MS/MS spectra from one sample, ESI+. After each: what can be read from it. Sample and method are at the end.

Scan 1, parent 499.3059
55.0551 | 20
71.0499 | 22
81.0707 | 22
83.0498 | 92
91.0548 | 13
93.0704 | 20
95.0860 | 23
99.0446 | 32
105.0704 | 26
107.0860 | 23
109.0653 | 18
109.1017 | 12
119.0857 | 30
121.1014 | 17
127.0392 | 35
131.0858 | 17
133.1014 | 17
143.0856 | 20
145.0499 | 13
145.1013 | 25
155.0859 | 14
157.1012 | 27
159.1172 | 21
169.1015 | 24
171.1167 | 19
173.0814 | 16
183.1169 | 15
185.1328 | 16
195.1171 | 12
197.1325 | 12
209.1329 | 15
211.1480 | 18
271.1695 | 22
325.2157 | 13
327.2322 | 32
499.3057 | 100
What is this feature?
Fragments: 127.0392 C6H7O3+, 83.0498 C5H7O+. Composition C30H43O6+; not identified further. Confidence 1.00. Collision energy 27.5.

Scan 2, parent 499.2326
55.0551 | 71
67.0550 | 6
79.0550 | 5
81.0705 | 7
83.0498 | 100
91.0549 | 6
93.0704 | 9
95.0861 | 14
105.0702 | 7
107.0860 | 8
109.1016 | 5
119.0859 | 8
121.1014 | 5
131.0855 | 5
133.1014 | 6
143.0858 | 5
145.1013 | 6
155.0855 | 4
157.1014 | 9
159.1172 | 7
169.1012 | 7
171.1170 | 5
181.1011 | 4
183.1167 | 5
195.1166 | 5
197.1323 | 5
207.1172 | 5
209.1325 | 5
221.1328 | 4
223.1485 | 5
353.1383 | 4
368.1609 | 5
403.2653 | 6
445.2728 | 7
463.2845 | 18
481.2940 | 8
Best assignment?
Composition C28H35O8+; not identified further. Confidence 0.98. Collision energy 27.5.

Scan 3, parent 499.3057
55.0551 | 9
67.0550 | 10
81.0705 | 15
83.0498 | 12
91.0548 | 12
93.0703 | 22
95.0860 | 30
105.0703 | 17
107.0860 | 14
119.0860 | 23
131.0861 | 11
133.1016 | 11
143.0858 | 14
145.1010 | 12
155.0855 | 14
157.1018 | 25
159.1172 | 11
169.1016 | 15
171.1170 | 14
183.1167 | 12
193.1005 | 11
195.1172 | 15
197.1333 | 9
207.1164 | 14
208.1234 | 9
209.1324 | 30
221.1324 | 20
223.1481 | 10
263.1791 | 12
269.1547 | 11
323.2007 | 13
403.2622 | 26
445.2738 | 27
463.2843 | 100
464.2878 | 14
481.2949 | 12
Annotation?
Peaks explained: 463.2843 C30H39O4+, 445.2738 C30H37O3+, 209.1324 C16H17+, 95.0860 C7H11+. Composition C30H43O6+; not identified further. Confidence 1.00. Collision energy 27.5.

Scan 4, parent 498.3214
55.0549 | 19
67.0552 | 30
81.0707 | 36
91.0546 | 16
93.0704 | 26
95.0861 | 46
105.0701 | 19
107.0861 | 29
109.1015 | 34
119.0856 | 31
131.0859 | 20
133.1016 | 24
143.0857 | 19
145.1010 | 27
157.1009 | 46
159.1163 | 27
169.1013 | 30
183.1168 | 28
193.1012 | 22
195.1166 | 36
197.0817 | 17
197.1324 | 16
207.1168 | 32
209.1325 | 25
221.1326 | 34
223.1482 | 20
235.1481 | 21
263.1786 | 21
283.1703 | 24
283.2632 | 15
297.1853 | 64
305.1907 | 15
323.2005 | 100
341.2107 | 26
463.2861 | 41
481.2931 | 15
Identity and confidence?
Main product ions: 323.2005 C22H27O2+, 297.1853 C20H25O2+, 157.1009 C12H13+. Likely formula C30H40O5 ([M+NH4]+, ion C30H44NO5+). Confidence 0.99. Collision energy 27.5.

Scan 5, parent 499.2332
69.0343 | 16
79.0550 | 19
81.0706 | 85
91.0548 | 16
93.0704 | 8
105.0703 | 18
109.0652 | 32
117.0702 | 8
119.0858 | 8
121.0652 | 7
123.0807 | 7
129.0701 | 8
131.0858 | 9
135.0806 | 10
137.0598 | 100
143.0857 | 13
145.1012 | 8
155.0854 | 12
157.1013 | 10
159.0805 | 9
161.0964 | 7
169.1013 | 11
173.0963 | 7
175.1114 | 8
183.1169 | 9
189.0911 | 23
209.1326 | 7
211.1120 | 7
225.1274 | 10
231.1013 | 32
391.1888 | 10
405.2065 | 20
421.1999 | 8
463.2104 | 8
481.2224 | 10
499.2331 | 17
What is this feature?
Composition C28H35O8+; not identified further. Confidence 1.00. Collision energy 27.5.

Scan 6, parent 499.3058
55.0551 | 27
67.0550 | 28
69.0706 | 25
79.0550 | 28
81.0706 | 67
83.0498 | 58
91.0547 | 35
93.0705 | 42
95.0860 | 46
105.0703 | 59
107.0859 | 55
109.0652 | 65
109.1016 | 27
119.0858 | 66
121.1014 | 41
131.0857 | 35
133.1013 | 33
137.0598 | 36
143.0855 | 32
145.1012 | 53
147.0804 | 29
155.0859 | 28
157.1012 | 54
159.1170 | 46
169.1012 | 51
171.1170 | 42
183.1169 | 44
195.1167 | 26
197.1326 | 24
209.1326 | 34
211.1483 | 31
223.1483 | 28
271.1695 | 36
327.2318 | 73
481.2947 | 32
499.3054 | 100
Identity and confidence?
Fragment formulas: 327.2318 C22H31O2+, 119.0858 C9H11+, 109.0652 C7H9O+, 81.0706 C6H9+. Composition C30H43O6+; not identified further. Confidence 1.00. Collision energy 27.5.

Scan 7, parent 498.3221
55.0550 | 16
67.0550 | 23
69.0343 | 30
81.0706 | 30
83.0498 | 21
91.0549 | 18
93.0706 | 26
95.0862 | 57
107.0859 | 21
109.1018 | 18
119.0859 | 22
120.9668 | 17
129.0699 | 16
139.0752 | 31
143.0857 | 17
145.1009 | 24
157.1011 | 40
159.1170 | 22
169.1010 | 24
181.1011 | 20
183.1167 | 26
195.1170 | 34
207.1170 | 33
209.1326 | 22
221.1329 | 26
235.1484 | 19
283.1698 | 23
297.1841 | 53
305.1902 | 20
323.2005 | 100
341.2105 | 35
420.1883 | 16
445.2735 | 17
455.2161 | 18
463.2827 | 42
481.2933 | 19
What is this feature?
Assigned ions: 323.2005 C22H27O2+, 157.1011 C12H13+, 95.0862 C7H11+. Likely formula C30H40O5 ([M+NH4]+, ion C30H44NO5+). Confidence 0.98. Collision energy 27.5.

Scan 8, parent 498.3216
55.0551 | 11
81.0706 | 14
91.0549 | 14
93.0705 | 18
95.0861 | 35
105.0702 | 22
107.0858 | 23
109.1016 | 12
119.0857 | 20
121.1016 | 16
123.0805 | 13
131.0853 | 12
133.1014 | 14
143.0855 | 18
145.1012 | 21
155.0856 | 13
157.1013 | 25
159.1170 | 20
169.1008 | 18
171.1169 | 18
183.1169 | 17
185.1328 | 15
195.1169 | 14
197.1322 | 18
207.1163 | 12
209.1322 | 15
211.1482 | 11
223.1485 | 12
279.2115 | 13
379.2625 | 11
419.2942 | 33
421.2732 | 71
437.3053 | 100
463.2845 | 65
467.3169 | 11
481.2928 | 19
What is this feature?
Assigned ions: 463.2845 C30H39O4+, 437.3053 C29H41O3+, 421.2732 C28H37O3+, 419.2942 C29H39O2+, 157.1013 C12H13+, 95.0861 C7H11+. Best ion formula, uncertain: C30H44NO5+. Confidence 0.83. Collision energy 27.5.

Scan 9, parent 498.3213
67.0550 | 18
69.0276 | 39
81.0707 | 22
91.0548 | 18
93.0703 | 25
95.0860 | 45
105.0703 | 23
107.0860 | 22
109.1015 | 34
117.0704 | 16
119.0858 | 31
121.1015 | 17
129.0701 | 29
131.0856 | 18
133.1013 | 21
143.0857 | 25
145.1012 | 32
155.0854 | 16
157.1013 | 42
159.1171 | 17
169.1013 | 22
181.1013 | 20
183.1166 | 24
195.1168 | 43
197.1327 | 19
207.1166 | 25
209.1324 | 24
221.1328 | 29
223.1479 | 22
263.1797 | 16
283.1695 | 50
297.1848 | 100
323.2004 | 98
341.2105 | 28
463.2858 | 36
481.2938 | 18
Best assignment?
Fragment formulas: 323.2004 C22H27O2+, 297.1848 C20H25O2+, 283.1695 C19H23O2+, 95.0860 C7H11+. Composition C30H44NO5+; not identified further. Confidence 1.00. Collision energy 27.5.

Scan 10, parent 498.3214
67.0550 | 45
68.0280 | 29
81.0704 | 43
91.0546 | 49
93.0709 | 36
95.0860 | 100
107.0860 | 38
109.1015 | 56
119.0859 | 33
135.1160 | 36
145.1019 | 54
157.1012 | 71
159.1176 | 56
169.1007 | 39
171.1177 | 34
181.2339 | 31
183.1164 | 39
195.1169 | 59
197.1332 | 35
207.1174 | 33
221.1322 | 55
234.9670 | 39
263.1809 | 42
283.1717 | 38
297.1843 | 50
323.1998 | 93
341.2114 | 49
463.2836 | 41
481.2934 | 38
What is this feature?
Main product ions: 195.1169 C15H15+, 159.1176 C12H15+, 157.1012 C12H13+, 95.0860 C7H11+. Likely formula C30H40O5 ([M+NH4]+, ion C30H44NO5+). Confidence 0.96. Collision energy 27.5.

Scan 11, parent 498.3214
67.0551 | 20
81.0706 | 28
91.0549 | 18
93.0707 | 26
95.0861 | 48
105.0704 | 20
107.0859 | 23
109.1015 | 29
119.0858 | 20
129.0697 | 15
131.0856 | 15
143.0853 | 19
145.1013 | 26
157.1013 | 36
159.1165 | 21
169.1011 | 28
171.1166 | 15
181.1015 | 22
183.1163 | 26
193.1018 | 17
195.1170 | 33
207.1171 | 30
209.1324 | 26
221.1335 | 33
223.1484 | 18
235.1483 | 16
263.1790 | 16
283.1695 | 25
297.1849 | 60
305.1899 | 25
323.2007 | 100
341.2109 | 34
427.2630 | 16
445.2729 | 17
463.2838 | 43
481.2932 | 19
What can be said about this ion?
Assigned ions: 323.2007 C22H27O2+, 297.1849 C20H25O2+, 95.0861 C7H11+. Composition C30H44NO5+; not identified further. Confidence 1.00. Collision energy 27.5.

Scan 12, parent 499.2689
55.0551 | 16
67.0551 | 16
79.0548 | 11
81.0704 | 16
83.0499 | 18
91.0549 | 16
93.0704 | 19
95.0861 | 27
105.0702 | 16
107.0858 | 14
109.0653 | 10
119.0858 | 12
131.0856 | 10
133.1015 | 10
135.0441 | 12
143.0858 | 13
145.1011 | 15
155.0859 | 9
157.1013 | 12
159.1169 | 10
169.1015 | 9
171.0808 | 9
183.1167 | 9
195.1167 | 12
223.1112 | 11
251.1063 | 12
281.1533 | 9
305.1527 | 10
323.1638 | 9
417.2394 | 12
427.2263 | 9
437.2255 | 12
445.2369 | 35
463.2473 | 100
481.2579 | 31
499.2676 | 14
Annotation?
Composition C29H39O7+; not identified further. Confidence 0.99. Collision energy 27.5.

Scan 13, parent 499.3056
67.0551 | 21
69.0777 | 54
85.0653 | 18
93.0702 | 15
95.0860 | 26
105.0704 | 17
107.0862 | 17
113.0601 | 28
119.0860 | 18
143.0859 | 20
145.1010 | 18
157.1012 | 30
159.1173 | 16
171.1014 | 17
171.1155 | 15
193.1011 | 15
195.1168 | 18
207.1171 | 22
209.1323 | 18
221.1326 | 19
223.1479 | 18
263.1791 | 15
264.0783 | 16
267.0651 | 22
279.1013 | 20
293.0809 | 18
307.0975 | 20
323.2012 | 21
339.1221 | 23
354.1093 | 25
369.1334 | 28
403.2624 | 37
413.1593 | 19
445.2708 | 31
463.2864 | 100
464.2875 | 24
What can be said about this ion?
Peaks explained: 463.2864 C30H39O4+, 157.1012 C12H13+, 113.0601 C6H9O2+, 95.0860 C7H11+. Composition C30H43O6+; not identified further. Confidence 0.98. Collision energy 27.5.

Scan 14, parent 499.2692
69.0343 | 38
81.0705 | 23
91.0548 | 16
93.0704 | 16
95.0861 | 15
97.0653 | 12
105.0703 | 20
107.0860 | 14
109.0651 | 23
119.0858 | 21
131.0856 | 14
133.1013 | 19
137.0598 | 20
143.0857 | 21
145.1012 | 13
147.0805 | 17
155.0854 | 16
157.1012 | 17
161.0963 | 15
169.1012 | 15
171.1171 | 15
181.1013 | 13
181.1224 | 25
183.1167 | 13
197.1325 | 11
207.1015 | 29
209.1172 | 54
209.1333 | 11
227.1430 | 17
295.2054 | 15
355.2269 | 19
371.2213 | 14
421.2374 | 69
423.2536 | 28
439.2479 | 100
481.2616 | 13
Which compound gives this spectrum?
Fragments: 439.2479 C27H35O5+, 421.2374 C27H33O4+. Composition C29H39O7+; not identified further. Confidence 1.00. Collision energy 27.5.

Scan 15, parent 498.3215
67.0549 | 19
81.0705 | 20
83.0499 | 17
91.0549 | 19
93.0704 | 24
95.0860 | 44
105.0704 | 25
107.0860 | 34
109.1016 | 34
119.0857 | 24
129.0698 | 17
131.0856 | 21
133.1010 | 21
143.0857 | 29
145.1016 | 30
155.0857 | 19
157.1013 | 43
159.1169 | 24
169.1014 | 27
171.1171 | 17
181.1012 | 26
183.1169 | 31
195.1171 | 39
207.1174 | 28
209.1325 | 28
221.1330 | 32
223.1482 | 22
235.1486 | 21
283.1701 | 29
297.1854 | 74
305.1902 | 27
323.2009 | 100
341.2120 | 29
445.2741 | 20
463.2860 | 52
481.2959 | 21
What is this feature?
Fragments: 463.2860 C30H39O4+, 323.2009 C22H27O2+, 297.1854 C20H25O2+, 195.1171 C15H15+, 157.1013 C12H13+, 95.0860 C7H11+. Composition C30H44NO5+; not identified further. Confidence 1.00. Collision energy 27.5.

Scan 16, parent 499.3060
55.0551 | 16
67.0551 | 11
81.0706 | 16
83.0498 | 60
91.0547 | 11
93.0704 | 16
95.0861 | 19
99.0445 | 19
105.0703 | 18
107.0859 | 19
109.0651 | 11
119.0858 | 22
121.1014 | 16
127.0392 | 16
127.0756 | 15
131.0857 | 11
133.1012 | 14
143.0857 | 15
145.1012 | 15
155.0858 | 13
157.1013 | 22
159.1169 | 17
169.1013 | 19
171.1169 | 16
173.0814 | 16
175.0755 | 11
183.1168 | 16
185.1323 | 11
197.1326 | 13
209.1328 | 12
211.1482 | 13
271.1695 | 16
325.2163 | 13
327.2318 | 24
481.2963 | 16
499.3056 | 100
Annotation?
Composition C30H43O6+; not identified further. Confidence 1.00. Collision energy 27.5.

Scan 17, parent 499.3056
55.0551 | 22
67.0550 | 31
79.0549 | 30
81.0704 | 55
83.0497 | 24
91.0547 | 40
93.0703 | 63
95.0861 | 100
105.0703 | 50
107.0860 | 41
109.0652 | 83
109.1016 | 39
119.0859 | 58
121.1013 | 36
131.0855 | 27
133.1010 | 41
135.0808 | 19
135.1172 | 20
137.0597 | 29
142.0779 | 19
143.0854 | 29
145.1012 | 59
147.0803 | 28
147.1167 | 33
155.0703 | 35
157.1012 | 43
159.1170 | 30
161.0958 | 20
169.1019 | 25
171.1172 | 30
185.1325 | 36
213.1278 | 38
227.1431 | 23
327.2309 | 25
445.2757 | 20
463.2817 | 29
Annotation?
Fragments: 109.0652 C7H9O+, 95.0861 C7H11+, 93.0703 C7H9+. Composition C30H43O6+; not identified further. Confidence 1.00. Collision energy 27.5.

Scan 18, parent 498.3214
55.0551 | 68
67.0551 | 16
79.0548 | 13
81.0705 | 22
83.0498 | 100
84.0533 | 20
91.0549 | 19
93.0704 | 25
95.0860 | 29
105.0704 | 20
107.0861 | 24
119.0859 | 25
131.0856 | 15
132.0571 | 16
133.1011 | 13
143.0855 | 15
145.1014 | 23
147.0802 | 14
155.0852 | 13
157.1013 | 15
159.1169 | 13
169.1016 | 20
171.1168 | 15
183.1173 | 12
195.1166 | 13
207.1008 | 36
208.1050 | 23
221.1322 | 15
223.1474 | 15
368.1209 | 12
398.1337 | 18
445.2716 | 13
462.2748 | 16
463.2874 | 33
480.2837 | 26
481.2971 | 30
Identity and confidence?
Fragments: 83.0498 C5H7O+, 55.0551 C4H7+. Likely formula C30H40O5 ([M+NH4]+, ion C30H44NO5+). Confidence 0.96. Collision energy 27.5.

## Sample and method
Source given for the study: Schisandra chinensis
MS platform: Q Exactive
Dataset: Reference metabolome of Schisandra chinensis, several tissues, redundant spectra removed
